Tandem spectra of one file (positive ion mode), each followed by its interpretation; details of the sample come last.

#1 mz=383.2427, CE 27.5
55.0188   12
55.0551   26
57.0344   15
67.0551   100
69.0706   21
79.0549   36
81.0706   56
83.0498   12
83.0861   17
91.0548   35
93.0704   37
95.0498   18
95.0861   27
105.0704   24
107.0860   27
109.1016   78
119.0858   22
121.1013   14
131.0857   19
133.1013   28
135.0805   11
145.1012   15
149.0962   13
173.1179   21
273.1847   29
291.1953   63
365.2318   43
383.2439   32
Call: Ion formula C21H35O6+; adduct and structure open.
Peaks: 383.2439 C21H35O6+ (precursor); 365.2318 C21H33O5+ (loss of H2O); 291.1953 C18H27O3+ (loss of C3H8O3); 273.1847 C18H25O2+; 173.1179 C9H17O3+; 149.0962 C10H13O+; 145.1012 C11H13+; 135.0805 C9H11O+; 133.1013 C10H13+; 131.0857 C10H11+; 121.1013 C9H13+; 119.0858 C9H11+; 109.1016 C8H13+; 107.0860 C8H11+; 105.0704 C8H9+; 95.0861 C7H11+; 95.0498 C6H7O+; 93.0704 C7H9+; 91.0548 C7H7+; 83.0861 C6H11+; 83.0498 C5H7O+; 81.0706 C6H9+; 79.0549 C6H7+; 69.0706 C5H9+; 67.0551 C5H7+; 57.0344 C3H5O+; 55.0551 C4H7+; 55.0188 C3H3O+

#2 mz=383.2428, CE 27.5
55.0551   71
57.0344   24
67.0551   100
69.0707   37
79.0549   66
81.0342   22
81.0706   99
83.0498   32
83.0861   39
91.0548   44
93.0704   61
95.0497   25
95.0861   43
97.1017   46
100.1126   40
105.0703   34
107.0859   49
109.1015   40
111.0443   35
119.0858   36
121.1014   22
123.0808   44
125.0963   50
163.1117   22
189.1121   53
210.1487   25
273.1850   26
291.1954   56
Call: Ion formula C21H35O6+; adduct and structure open.
Peaks: 291.1954 C18H27O3+ (loss of C3H8O3); 273.1850 C18H25O2+; 189.1121 C9H17O4+; 163.1117 C11H15O+; 125.0963 C8H13O+; 123.0808 C8H11O+; 121.1014 C9H13+; 119.0858 C9H11+; 111.0443 C6H7O2+; 109.1015 C8H13+; 107.0859 C8H11+; 105.0703 C8H9+; 97.1017 C7H13+; 95.0861 C7H11+; 95.0497 C6H7O+; 93.0704 C7H9+; 91.0548 C7H7+; 83.0861 C6H11+; 83.0498 C5H7O+; 81.0706 C6H9+; 81.0342 C5H5O+; 79.0549 C6H7+; 69.0707 C5H9+; 67.0551 C5H7+; 57.0344 C3H5O+; 55.0551 C4H7+

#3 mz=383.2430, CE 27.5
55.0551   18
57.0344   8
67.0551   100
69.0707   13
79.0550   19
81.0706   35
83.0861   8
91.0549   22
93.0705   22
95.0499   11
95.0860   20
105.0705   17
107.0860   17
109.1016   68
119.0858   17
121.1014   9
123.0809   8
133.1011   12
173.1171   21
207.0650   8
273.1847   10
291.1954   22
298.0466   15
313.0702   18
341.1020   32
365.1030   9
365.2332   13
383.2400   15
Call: Ion formula C21H35O6+; adduct and structure open.
Peaks: 383.2400 C21H35O6+ (precursor); 365.2332 C21H33O5+ (loss of H2O); 291.1954 C18H27O3+ (loss of C3H8O3); 273.1847 C18H25O2+; 207.0650 C11H11O4+; 173.1171 C9H17O3+; 133.1011 C10H13+; 123.0809 C8H11O+; 121.1014 C9H13+; 119.0858 C9H11+; 109.1016 C8H13+; 107.0860 C8H11+; 105.0705 C8H9+; 95.0860 C7H11+; 95.0499 C6H7O+; 93.0705 C7H9+; 91.0549 C7H7+; 83.0861 C6H11+; 81.0706 C6H9+; 79.0550 C6H7+; 69.0707 C5H9+; 67.0551 C5H7+; 57.0344 C3H5O+; 55.0551 C4H7+

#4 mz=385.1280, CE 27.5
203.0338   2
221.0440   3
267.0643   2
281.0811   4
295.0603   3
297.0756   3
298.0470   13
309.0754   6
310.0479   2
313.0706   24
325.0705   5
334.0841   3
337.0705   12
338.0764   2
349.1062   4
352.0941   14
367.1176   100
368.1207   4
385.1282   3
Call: Likely formula C21H20O7 ([M+H]+, ion C21H21O7+). Class: Isoflavonoids.
Peaks: 385.1282 C21H21O7+ (precursor); 367.1176 C21H19O6+ (loss of H2O); 352.0941 C20H16O6+•; 337.0705 C19H13O6+ (loss of C2H8O); 325.0705 C18H13O6+ (loss of C3H8O); 313.0706 C17H13O6+ (loss of C4H8O); 309.0754 C18H13O5+ (loss of C3H8O2); 298.0470 C16H10O6+•

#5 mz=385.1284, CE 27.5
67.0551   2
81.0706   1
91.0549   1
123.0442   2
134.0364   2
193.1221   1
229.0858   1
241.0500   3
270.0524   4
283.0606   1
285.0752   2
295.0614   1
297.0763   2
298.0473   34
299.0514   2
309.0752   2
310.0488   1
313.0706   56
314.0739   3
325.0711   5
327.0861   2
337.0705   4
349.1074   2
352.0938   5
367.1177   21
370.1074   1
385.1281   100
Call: Ion formula C21H21O7+; adduct and structure open. Class: Isoflavonoids.
Peaks: 385.1281 C21H21O7+ (precursor); 367.1177 C21H19O6+ (loss of H2O); 337.0705 C19H13O6+ (loss of C2H8O); 325.0711 C18H13O6+ (loss of C3H8O); 313.0706 C17H13O6+ (loss of C4H8O); 298.0473 C16H10O6+•; 241.0500 C14H9O4+; 123.0442 C7H7O2+

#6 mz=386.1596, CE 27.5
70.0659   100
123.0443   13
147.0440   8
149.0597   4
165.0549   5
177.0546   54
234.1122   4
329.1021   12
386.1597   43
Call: Unknown.

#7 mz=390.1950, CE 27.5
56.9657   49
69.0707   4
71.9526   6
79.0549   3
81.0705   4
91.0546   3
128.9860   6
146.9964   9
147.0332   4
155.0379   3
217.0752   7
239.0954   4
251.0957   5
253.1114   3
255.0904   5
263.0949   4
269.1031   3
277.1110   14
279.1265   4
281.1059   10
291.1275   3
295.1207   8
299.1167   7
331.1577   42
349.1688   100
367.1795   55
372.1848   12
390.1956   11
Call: No confident match or formula.

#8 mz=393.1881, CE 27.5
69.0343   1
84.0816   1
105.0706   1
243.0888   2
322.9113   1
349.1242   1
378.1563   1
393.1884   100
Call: No annotation.

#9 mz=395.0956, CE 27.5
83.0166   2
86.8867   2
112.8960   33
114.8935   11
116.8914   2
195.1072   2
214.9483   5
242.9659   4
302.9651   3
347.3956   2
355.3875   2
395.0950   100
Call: Unassigned.

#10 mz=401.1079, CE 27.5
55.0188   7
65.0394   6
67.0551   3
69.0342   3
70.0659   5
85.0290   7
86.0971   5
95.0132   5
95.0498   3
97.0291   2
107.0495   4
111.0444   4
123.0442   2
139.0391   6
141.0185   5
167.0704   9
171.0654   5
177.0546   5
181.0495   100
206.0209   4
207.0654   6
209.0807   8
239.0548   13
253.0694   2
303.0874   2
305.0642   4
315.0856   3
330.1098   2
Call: Likely formula C17H20O11 ([M+H]+, ion C17H21O11+).
Peaks: 239.0548 C11H11O6+; 209.0807 C11H13O4+; 207.0654 C11H11O4+; 181.0495 C9H9O4+; 177.0546 C10H9O3+; 171.0654 C8H11O4+; 167.0704 C9H11O3+; 141.0185 C6H5O4+; 139.0391 C7H7O3+; 95.0132 C5H3O2+; 85.0290 C4H5O2+; 65.0394 C5H5+; 55.0188 C3H3O+

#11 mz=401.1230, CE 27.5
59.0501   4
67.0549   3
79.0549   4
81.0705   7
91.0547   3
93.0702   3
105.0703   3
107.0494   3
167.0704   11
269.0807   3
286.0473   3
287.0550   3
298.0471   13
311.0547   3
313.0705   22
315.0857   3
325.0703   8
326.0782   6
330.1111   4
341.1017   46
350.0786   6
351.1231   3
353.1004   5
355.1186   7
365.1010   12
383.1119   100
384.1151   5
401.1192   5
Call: Likely formula C21H20O8 ([M+H]+, ion C21H21O8+).
Peaks: 401.1192 C21H21O8+ (precursor); 383.1119 C21H19O7+ (loss of H2O); 355.1186 C20H19O6+ (loss of CH2O2); 341.1017 C19H17O6+ (loss of C2H4O2); 325.0703 C18H13O6+ (loss of C3H8O2); 313.0705 C17H13O6+ (loss of C4H8O2); 298.0471 C16H10O6+•; 167.0704 C9H11O3+; 81.0705 C6H9+

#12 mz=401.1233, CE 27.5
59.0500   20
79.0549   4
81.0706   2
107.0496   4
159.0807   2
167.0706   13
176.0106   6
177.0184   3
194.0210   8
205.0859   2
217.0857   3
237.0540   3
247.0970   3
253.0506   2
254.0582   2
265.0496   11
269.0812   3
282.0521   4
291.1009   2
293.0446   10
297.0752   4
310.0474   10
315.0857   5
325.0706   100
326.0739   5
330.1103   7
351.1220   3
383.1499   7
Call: Likely formula C21H20O8 ([M+H]+, ion C21H21O8+).
Peaks: 325.0706 C18H13O6+ (loss of C3H8O2); 315.0857 C17H15O6+ (loss of C4H6O2); 297.0752 C17H13O5+; 265.0496 C16H9O4+; 167.0706 C9H11O3+; 59.0500 C3H7O+

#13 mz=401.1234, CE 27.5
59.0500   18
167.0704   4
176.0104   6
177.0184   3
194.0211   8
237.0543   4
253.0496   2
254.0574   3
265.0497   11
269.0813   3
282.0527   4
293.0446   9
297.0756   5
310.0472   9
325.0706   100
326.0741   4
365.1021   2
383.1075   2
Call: Likely formula C21H20O8 ([M+H]+, ion C21H21O8+).
Peaks: 325.0706 C18H13O6+ (loss of C3H8O2); 297.0756 C17H13O5+; 265.0497 C16H9O4+; 167.0704 C9H11O3+; 59.0500 C3H7O+

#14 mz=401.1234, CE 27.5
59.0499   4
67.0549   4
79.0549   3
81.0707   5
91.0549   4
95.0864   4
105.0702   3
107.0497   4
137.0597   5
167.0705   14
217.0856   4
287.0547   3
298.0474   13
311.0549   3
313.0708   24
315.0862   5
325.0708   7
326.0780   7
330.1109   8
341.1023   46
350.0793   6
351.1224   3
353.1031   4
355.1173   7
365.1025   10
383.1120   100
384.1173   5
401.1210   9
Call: Ion formula C21H21O8+; adduct and structure open.
Peaks: 401.1210 C21H21O8+ (precursor); 383.1120 C21H19O7+ (loss of H2O); 365.1025 C21H17O6+ (loss of 2 H2O); 355.1173 C20H19O6+ (loss of CH2O2); 341.1023 C19H17O6+ (loss of C2H4O2); 325.0708 C18H13O6+ (loss of C3H8O2); 315.0862 C17H15O6+ (loss of C4H6O2); 313.0708 C17H13O6+ (loss of C4H8O2); 298.0474 C16H10O6+•; 217.0856 C13H13O3+; 167.0705 C9H11O3+; 137.0597 C8H9O2+; 95.0864 C7H11+; 81.0707 C6H9+

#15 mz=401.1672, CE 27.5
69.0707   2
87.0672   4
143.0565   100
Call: Unknown.

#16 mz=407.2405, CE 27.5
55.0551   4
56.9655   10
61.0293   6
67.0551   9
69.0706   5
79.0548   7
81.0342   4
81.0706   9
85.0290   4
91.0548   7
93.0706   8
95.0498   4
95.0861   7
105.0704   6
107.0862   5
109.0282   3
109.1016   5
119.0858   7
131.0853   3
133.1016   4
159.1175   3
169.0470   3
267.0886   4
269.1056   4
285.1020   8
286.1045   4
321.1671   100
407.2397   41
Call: Likely formula C21H36O6 ([M+Na]+, ion C21H36NaO6+).
Peaks: 407.2397 C21H36NaO6+ (precursor); 321.1671 C16H26NaO5+ (loss of C5H10O); 119.0858 C9H11+; 109.1016 C8H13+; 107.0862 C8H11+; 105.0704 C8H9+; 95.0861 C7H11+; 93.0706 C7H9+; 91.0548 C7H7+; 81.0706 C6H9+; 79.0548 C6H7+; 69.0706 C5H9+; 67.0551 C5H7+; 61.0293 C2H5O2+; 55.0551 C4H7+

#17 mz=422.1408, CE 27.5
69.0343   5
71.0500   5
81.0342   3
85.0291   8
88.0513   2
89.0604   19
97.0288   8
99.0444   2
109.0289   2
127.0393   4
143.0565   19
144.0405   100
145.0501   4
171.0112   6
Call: Not annotated.

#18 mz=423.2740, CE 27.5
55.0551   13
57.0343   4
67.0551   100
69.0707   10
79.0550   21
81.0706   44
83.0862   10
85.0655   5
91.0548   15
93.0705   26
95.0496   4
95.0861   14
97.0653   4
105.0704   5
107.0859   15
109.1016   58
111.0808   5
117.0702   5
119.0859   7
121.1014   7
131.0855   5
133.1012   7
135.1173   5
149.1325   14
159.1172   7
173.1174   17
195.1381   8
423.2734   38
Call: Ion formula C24H39O6+; adduct and structure open. Class: Fatty Acyls.
Peaks: 423.2734 C24H39O6+ (precursor); 195.1381 C12H19O2+; 173.1174 C9H17O3+; 159.1172 C12H15+; 149.1325 C11H17+; 135.1173 C10H15+; 133.1012 C10H13+; 131.0855 C10H11+; 121.1014 C9H13+; 119.0859 C9H11+; 117.0702 C9H9+; 111.0808 C7H11O+; 109.1016 C8H13+; 107.0859 C8H11+; 105.0704 C8H9+; 97.0653 C6H9O+; 95.0861 C7H11+; 95.0496 C6H7O+; 93.0705 C7H9+; 91.0548 C7H7+; 85.0655 C5H9O+; 83.0862 C6H11+; 81.0706 C6H9+; 79.0550 C6H7+; 69.0707 C5H9+; 67.0551 C5H7+; 55.0551 C4H7+

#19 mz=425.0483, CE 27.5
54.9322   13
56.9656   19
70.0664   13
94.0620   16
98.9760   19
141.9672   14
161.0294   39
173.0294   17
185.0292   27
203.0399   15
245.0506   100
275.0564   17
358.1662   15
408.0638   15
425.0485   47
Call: No annotation.

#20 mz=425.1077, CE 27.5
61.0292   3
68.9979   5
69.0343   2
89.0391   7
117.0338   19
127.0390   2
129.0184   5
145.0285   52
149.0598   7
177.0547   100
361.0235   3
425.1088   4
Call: Ion formula C19H21O11+; adduct and structure open. Class: Cinnamic acids and derivatives.
Peaks: 425.1088 C19H21O11+ (precursor); 177.0547 C10H9O3+; 149.0598 C9H9O2+; 145.0285 C9H5O2+; 129.0184 C5H5O4+; 117.0338 C8H5O+; 89.0391 C7H5+; 68.9979 C3HO2+

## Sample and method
Organism listed for the study: Wisteria sinensis
Mass spectrometer: Q Exactive
Title: Reference metabolome of Wisteria sinensis, several tissues, redundant spectra removed
